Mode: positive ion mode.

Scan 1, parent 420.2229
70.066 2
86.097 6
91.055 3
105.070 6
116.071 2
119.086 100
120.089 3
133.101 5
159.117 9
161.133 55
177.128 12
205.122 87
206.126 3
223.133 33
C19H34NO9+; most likely C19H30O9 as [M+NH4]+. No structure assigned. Collision energy 27.5.
Annotated peaks: 223.133 C13H19O3+ loss of C6H15NO6; 205.122 C13H17O2+; 177.128 C12H17O+; 161.133 C12H17+; 159.117 C12H15+; 133.101 C10H13+; 119.086 C9H11+; 105.070 C8H9+

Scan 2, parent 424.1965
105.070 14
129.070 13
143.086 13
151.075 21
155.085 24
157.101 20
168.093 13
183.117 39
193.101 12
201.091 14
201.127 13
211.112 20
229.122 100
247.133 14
C21H30NO8+; most likely C21H26O8 as [M+NH4]+. No structure assigned. Collision energy 27.5.
Annotated peaks: 247.133 C15H19O3+ loss of C6H11NO5; 229.122 C15H17O2+ loss of C6H13NO6; 211.112 C15H15O+; 201.127 C14H17O+; 201.091 C13H13O2+; 193.101 C15H13+; 183.117 C14H15+; 168.093 C13H12+•; 157.101 C12H13+; 155.085 C12H11+; 151.075 C9H11O2+; 143.086 C11H11+; 129.070 C10H9+; 105.070 C8H9+

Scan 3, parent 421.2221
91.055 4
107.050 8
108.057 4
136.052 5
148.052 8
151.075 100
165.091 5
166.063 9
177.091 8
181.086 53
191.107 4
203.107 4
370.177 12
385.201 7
C23H33O7+; most likely C23H32O7 as [M+H]+. No structure assigned. Collision energy 27.5.
Annotated peaks: 385.201 C23H29O5+ loss of 2 H2O; 370.177 C22H26O5+•; 203.107 C13H15O2+; 191.107 C12H15O2+; 181.086 C10H13O3+; 177.091 C11H13O2+; 165.091 C10H13O2+; 151.075 C9H11O2+; 107.050 C7H7O+; 91.055 C7H7+
Structure candidates for C23H32O7 [M+H]+, most likely first: 48% COc1ccc(CC(CO)C(CO)Cc2cc(OC)c(OC)c(OC)c2)cc1OC; 52% not listed

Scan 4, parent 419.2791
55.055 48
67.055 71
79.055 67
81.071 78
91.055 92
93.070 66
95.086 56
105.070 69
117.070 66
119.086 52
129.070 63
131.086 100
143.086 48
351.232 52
Ion formula C25H39O5+; adduct and structure open. Collision energy 27.5.
Annotated peaks: 351.232 C24H31O2+ loss of CH8O3; 143.086 C11H11+; 131.086 C10H11+; 129.070 C10H9+; 119.086 C9H11+; 117.070 C9H9+; 105.070 C8H9+; 95.086 C7H11+; 93.070 C7H9+; 91.055 C7H7+; 81.071 C6H9+; 79.055 C6H7+; 67.055 C5H7+; 55.055 C4H7+

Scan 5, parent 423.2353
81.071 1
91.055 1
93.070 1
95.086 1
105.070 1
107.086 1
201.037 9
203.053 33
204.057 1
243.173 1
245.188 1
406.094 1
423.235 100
C21H36NaO7+; most likely C21H36O7 as [M+Na]+. No structure assigned. Collision energy 27.5.
Annotated peaks: 423.235 C21H36NaO7+ (precursor); 203.053 C6H12NaO6+; 201.037 C6H10NaO6+
Structure candidates for C21H36O7 [M+Na]+, most likely first: 10% C=CC(C)(CCC=C(C)C(O)CC=C(C)C)OC1OC(CO)C(O)C(O)C1O; 90% not listed

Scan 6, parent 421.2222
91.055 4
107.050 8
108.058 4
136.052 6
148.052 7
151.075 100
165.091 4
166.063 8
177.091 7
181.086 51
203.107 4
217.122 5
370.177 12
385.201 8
C23H33O7+; most likely C23H32O7 as [M+H]+. No structure assigned. Collision energy 27.5.
Annotated peaks: 385.201 C23H29O5+ loss of 2 H2O; 370.177 C22H26O5+•; 217.122 C14H17O2+; 203.107 C13H15O2+; 181.086 C10H13O3+; 177.091 C11H13O2+; 165.091 C10H13O2+; 151.075 C9H11O2+; 107.050 C7H7O+; 91.055 C7H7+
Structure candidates for C23H32O7 [M+H]+, most likely first: 48% COc1ccc(CC(CO)C(CO)Cc2cc(OC)c(OC)c(OC)c2)cc1OC; 52% not listed

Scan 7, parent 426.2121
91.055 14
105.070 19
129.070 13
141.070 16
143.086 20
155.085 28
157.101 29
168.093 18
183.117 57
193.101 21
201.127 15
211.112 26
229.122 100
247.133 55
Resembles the [M+NH4]+ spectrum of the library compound (C=C1C(=O)OC2CC(COC(=O)C(C)C)=C(C(C)CCCOC(C)=O)C(OC(C)=O)C12, m/z 454.2435); the precursor differs by -C2H4. That gives C21H28O8 ([M+NH4]+). The scaffold is a hypothesis. Collision energy 27.5.
Annotated peaks: 247.133 C15H19O3+ loss of C6H13NO5; 229.122 C15H17O2+ loss of C6H15NO6; 211.112 C15H15O+; 201.127 C14H17O+; 193.101 C15H13+; 183.117 C14H15+; 168.093 C13H12+•; 157.101 C12H13+; 155.085 C12H11+; 143.086 C11H11+; 141.070 C11H9+; 129.070 C10H9+; 105.070 C8H9+; 91.055 C7H7+

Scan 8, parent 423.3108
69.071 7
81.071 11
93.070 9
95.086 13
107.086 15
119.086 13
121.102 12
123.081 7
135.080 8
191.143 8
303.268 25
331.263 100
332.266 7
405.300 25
C25H43O5+; most likely C25H42O5 as [M+H]+. No structure assigned. Collision energy 27.5.
Annotated peaks: 405.300 C25H41O4+ loss of H2O; 331.263 C22H35O2+ loss of C3H8O3; 303.268 C21H35O+ loss of C4H8O4; 191.143 C13H19O+; 135.080 C9H11O+; 123.081 C8H11O+; 121.102 C9H13+; 119.086 C9H11+; 107.086 C8H11+; 95.086 C7H11+; 93.070 C7H9+; 81.071 C6H9+; 69.071 C5H9+

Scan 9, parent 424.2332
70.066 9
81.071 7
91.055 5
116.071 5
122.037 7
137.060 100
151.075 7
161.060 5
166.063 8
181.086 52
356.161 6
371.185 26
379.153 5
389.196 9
C22H34NO7+; most likely C22H30O7 as [M+NH4]+. No structure assigned. Class: Dibenzylbutane lignans. Collision energy 27.5.
Annotated peaks: 389.196 C22H29O6+ loss of H2O + NH3; 371.185 C22H27O5+ loss of 2 H2O + NH3; 181.086 C10H13O3+; 161.060 C10H9O2+; 151.075 C9H11O2+; 137.060 C8H9O2+; 91.055 C7H7+; 81.071 C6H9+
Structure candidates for C22H30O7 [M+NH4]+, most likely first: 20% COc1cc(CC(CO)C(CO)Cc2cc(OC)c(OC)c(OC)c2)ccc1O (in silico); 80% not listed

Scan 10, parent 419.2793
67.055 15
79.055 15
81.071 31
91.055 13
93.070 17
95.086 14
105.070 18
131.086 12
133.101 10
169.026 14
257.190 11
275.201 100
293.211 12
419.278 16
Ion formula C25H39O5+; adduct and structure open. Collision energy 27.5.
Annotated peaks: 419.278 C25H39O5+ (precursor); 293.211 C18H29O3+ loss of C7H10O2; 275.201 C18H27O2+ loss of C7H12O3; 257.190 C18H25O+ loss of C7H14O4; 133.101 C10H13+; 131.086 C10H11+; 105.070 C8H9+; 95.086 C7H11+; 93.070 C7H9+; 91.055 C7H7+; 81.071 C6H9+; 79.055 C6H7+; 67.055 C5H7+

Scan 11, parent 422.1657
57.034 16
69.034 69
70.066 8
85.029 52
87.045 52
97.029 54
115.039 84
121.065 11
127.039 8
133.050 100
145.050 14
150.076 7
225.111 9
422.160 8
C17H28NO11+; most likely C17H24O11 as [M+NH4]+. No structure assigned. Collision energy 27.5.
Annotated peaks: 150.076 C5H12NO4+; 145.050 C6H9O4+; 133.050 C5H9O4+; 127.039 C6H7O3+; 121.065 C8H9O+; 115.039 C5H7O3+; 97.029 C5H5O2+; 87.045 C4H7O2+; 85.029 C4H5O2+; 69.034 C4H5O+; 57.034 C3H5O+
Structure candidates for C17H24O11 [M+NH4]+, most likely first: 48% OCC1(O)COC(OCC2OC(Oc3ccc(O)cc3)C(O)C(O)C2O)C1O; 9% OCC1OC(Oc2ccc(O)cc2)C(OC2OCC(O)(CO)C2O)C(O)C1O; 8% OCC1(O)COC(OCC2OC(Oc3ccccc3O)C(O)C(O)C2O)C1O; 35% not listed

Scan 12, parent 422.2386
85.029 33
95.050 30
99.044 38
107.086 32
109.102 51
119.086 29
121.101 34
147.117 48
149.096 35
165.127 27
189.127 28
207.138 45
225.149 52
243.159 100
C19H36NO9+; most likely C19H32O9 as [M+NH4]+. No structure assigned. Collision energy 27.5.
Annotated peaks: 243.159 C13H23O4+ loss of C6H13NO5; 225.149 C13H21O3+ loss of C6H15NO6; 207.138 C13H19O2+; 189.127 C13H17O+; 165.127 C11H17O+; 149.096 C10H13O+; 147.117 C11H15+; 121.101 C9H13+; 119.086 C9H11+; 109.102 C8H13+; 107.086 C8H11+; 99.044 C5H7O2+; 95.050 C6H7O+; 85.029 C4H5O2+

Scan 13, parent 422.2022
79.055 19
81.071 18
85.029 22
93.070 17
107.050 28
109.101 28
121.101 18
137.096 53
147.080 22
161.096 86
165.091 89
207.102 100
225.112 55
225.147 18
C18H32NO10+; most likely C18H28O10 as [M+NH4]+. No structure assigned. Collision energy 27.5.
Annotated peaks: 225.112 C12H17O4+ loss of C6H15NO6; 207.102 C12H15O3+; 165.091 C10H13O2+; 161.096 C11H13O+; 147.080 C10H11O+; 137.096 C9H13O+; 121.101 C9H13+; 109.101 C8H13+; 107.050 C7H7O+; 93.070 C7H9+; 85.029 C4H5O2+; 81.071 C6H9+; 79.055 C6H7+
Structure candidates for C18H28O10 [M+NH4]+, most likely first: 6% CC(=CC=CCC(C)C(O)CC(=O)O)C(=O)OC1OC(CO)C(O)C(O)C1O; 4% CC(=CC=CCC(C)C(CC(=O)O)OC1OC(CO)C(O)C(O)C1O)C(=O)O; 90% not listed

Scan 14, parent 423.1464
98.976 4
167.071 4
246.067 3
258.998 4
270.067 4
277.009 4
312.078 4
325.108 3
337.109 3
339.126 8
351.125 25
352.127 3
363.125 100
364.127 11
Unknown. Collision energy 27.5.

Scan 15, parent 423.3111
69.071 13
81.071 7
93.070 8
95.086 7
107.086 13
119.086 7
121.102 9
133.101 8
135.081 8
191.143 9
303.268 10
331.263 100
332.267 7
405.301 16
C25H43O5+; most likely C25H42O5 as [M+H]+. No structure assigned. Class: Fatty Acyls. Collision energy 27.5.
Annotated peaks: 405.301 C25H41O4+ loss of H2O; 331.263 C22H35O2+ loss of C3H8O3; 303.268 C21H35O+ loss of C4H8O4; 191.143 C13H19O+; 135.081 C9H11O+; 133.101 C10H13+; 121.102 C9H13+; 119.086 C9H11+; 107.086 C8H11+; 95.086 C7H11+; 93.070 C7H9+; 81.071 C6H9+; 69.071 C5H9+

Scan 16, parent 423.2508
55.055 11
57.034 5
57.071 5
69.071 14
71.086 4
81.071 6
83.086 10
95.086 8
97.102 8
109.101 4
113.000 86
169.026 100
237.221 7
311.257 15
C20H40O7P+; most likely C20H39O7P as [M+H]+. No structure assigned. Collision energy 27.5.
Annotated peaks: 237.221 C16H29O+ loss of C4H11O6P; 169.026 C4H10O5P+; 113.000 CH6O4P+; 109.101 C8H13+; 97.102 C7H13+; 95.086 C7H11+; 83.086 C6H11+; 81.071 C6H9+; 69.071 C5H9+; 57.071 C4H9+; 57.034 C3H5O+; 55.055 C4H7+
Structure candidates for C20H39O7P [M+H]+, most likely first: 18% CCCCCCC=CCCCCCCCC(=O)OCC(O)COP(=O)(O)OC (in silico); 82% not listed

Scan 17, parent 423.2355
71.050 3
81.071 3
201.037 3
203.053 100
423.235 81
C21H36NaO7+; most likely C21H36O7 as [M+Na]+. No structure assigned. Collision energy 27.5.
Annotated peaks: 423.235 C21H36NaO7+ (precursor); 203.053 C6H12NaO6+
Structure candidates for C21H36O7 [M+Na]+, most likely first: 10% C=CC(C)(CCC=C(C)C(O)CC=C(C)C)OC1OC(CO)C(O)C(O)C1O; 90% not listed

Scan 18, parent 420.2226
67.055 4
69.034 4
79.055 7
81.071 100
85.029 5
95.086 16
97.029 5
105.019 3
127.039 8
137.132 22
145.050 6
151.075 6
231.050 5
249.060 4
C19H34NO9+; most likely C19H30O9 as [M+NH4]+. No structure assigned. Collision energy 27.5.
Annotated peaks: 231.050 C9H11O7+ loss of C10H23NO2; 151.075 C9H11O2+; 145.050 C6H9O4+; 137.132 C10H17+; 127.039 C6H7O3+; 97.029 C5H5O2+; 95.086 C7H11+; 85.029 C4H5O2+; 81.071 C6H9+; 79.055 C6H7+
Structure candidates for C19H30O9 [M+NH4]+, most likely first: 44% C=CC(C)(CCC=C(C)C)OC1OC(COC(=O)CC(=O)O)C(O)C(O)C1O; 33% CC(C)=CCCC(C)=CCOC1OC(COC(=O)CC(=O)O)C(O)C(O)C1O; 23% not listed

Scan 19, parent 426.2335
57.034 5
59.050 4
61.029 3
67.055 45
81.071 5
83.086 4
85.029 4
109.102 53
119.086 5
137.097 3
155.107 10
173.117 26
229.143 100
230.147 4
C18H36NO10+; most likely C18H32O10 as [M+NH4]+. No structure assigned. Collision energy 27.5.
Annotated peaks: 229.143 C12H21O4+ loss of C6H15NO6; 173.117 C9H17O3+; 155.107 C9H15O2+; 119.086 C9H11+; 109.102 C8H13+; 81.071 C6H9+; 67.055 C5H7+; 57.034 C3H5O+

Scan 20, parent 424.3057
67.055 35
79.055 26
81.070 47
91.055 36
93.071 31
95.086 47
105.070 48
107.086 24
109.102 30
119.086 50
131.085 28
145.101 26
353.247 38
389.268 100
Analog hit: Limaprost | CCCCC(C)CC(O)C=CC1C(O)CC(=O)C1CCCCC=CC(=O)O | [M+NH4]+ | delta +26.0157 | +C2H2. Likely C24H38O5, observed as [M+NH4]+. Treat the relationship as a lead only. Collision energy 27.5.
Annotated peaks: 389.268 C24H37O4+ loss of H2O + NH3; 353.247 C24H33O2+ loss of H9NO3; 145.101 C11H13+; 131.085 C10H11+; 119.086 C9H11+; 109.102 C8H13+; 107.086 C8H11+; 105.070 C8H9+; 95.086 C7H11+; 93.071 C7H9+; 91.055 C7H7+; 81.070 C6H9+; 79.055 C6H7+; 67.055 C5H7+

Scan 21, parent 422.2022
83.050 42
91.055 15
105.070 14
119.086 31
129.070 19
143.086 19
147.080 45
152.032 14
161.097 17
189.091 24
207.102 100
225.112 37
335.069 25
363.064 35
C18H32NO10+; most likely C18H28O10 as [M+NH4]+. No structure assigned. Collision energy 27.5.
Annotated peaks: 225.112 C12H17O4+ loss of C6H15NO6; 207.102 C12H15O3+; 189.091 C12H13O2+; 161.097 C11H13O+; 147.080 C10H11O+; 143.086 C11H11+; 129.070 C10H9+; 119.086 C9H11+; 105.070 C8H9+; 91.055 C7H7+; 83.050 C5H7O+

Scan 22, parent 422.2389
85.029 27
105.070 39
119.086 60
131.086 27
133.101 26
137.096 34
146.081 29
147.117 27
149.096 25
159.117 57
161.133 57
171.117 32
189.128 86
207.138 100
Ion formula probably C19H36NO9+. Collision energy 27.5.
Annotated peaks: 207.138 C13H19O2+; 189.128 C13H17O+; 171.117 C13H15+; 161.133 C12H17+; 159.117 C12H15+; 149.096 C10H13O+; 147.117 C11H15+; 137.096 C9H13O+; 133.101 C10H13+; 131.086 C10H11+; 119.086 C9H11+; 105.070 C8H9+; 85.029 C4H5O2+

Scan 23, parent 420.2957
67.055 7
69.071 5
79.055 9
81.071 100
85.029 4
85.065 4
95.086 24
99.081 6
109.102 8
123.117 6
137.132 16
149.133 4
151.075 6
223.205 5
C21H42NO7+; most likely C21H38O7 as [M+NH4]+. No structure assigned. Collision energy 27.5.
Annotated peaks: 223.205 C15H27O+ loss of C6H15NO6; 151.075 C9H11O2+; 149.133 C11H17+; 137.132 C10H17+; 123.117 C9H15+; 109.102 C8H13+; 99.081 C6H11O+; 95.086 C7H11+; 85.065 C5H9O+; 85.029 C4H5O2+; 81.071 C6H9+; 79.055 C6H7+; 69.071 C5H9+; 67.055 C5H7+

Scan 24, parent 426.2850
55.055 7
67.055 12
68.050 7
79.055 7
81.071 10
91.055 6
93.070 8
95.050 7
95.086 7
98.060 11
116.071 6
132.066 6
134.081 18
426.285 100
Ion formula C23H40NO6+; adduct and structure open. Collision energy 27.5.
Annotated peaks: 426.285 C23H40NO6+ (precursor); 134.081 C5H12NO3+; 132.066 C5H10NO3+; 116.071 C5H10NO2+; 98.060 C5H8NO+; 95.086 C7H11+; 95.050 C6H7O+; 93.070 C7H9+; 91.055 C7H7+; 81.071 C6H9+; 79.055 C6H7+; 68.050 C4H6N+; 67.055 C5H7+; 55.055 C4H7+

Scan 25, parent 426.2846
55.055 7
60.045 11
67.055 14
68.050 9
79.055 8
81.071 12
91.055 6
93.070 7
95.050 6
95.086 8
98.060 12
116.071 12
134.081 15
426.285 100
Ion formula C23H40NO6+; adduct and structure open. Collision energy 27.5.
Annotated peaks: 426.285 C23H40NO6+ (precursor); 134.081 C5H12NO3+; 116.071 C5H10NO2+; 98.060 C5H8NO+; 95.086 C7H11+; 95.050 C6H7O+; 93.070 C7H9+; 91.055 C7H7+; 81.071 C6H9+; 79.055 C6H7+; 68.050 C4H6N+; 67.055 C5H7+; 60.045 C2H6NO+; 55.055 C4H7+

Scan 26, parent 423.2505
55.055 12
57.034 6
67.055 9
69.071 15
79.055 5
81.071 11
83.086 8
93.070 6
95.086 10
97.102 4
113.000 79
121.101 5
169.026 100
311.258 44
C20H40O7P+; most likely C20H39O7P as [M+H]+. No structure assigned. Collision energy 27.5.
Annotated peaks: 311.258 C19H35O3+ loss of CH5O4P; 169.026 C4H10O5P+; 121.101 C9H13+; 113.000 CH6O4P+; 97.102 C7H13+; 95.086 C7H11+; 93.070 C7H9+; 83.086 C6H11+; 81.071 C6H9+; 79.055 C6H7+; 69.071 C5H9+; 67.055 C5H7+; 57.034 C3H5O+; 55.055 C4H7+
Structure candidates for C20H39O7P [M+H]+, most likely first: 18% CCCCCCC=CCCCCCCCC(=O)OCC(O)COP(=O)(O)OC (in silico); 82% not listed

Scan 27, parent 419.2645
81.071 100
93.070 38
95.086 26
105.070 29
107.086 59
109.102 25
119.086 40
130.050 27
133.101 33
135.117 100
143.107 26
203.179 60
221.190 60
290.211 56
C21H39O8+; most likely C21H38O8 as [M+H]+. No structure assigned. Collision energy 27.5.
Annotated peaks: 221.190 C15H25O+ loss of C6H14O7; 203.179 C15H23+; 143.107 C8H15O2+; 135.117 C10H15+; 133.101 C10H13+; 119.086 C9H11+; 109.102 C8H13+; 107.086 C8H11+; 105.070 C8H9+; 95.086 C7H11+; 93.070 C7H9+; 81.071 C6H9+

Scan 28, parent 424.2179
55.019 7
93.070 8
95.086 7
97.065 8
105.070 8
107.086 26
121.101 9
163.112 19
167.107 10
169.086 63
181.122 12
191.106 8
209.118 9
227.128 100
Ion formula C18H34NO10+; adduct and structure open. Collision energy 27.5.
Annotated peaks: 227.128 C12H19O4+ loss of C6H15NO6; 209.118 C12H17O3+; 191.106 C12H15O2+; 181.122 C11H17O2+; 169.086 C9H13O3+; 167.107 C10H15O2+; 163.112 C11H15O+; 121.101 C9H13+; 107.086 C8H11+; 105.070 C8H9+; 97.065 C6H9O+; 95.086 C7H11+; 93.070 C7H9+; 55.019 C3H3O+

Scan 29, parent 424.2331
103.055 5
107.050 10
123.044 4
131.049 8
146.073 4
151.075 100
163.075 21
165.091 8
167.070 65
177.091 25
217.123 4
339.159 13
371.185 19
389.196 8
C22H34NO7+; most likely C22H30O7 as [M+NH4]+. No structure assigned. Collision energy 27.5.
Annotated peaks: 389.196 C22H29O6+ loss of H2O + NH3; 371.185 C22H27O5+ loss of 2 H2O + NH3; 339.159 C21H23O4+ loss of CH11NO3; 217.123 C14H17O2+; 177.091 C11H13O2+; 167.070 C9H11O3+; 165.091 C10H13O2+; 163.075 C10H11O2+; 151.075 C9H11O2+; 131.049 C9H7O+; 107.050 C7H7O+; 103.055 C8H7+

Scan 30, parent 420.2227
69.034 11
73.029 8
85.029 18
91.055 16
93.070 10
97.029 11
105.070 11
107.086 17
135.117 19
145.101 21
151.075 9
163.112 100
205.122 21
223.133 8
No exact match. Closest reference: 12:4+3O fatty acyl hexoside, O=C(O)CC1CCC(=O)C1CC=CCCOC1OC(CO)C(O)C(O)C1O ([M+NH4]+ 406.2072), shifted by +14.0157 (+CH2). Formula C19H30O9, [M+NH4]+. The link is tentative. Collision energy 27.5.
Annotated peaks: 205.122 C13H17O2+; 163.112 C11H15O+; 145.101 C11H13+; 135.117 C10H15+; 107.086 C8H11+; 105.070 C8H9+; 97.029 C5H5O2+; 93.070 C7H9+; 91.055 C7H7+; 85.029 C4H5O2+; 69.034 C4H5O+

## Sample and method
Species named by the depositors: Rostellularia procumbens
Mass spectrometer: Q Exactive
Study: Reference metabolome of Rostellularia procumbens, several tissues, redundant spectra removed
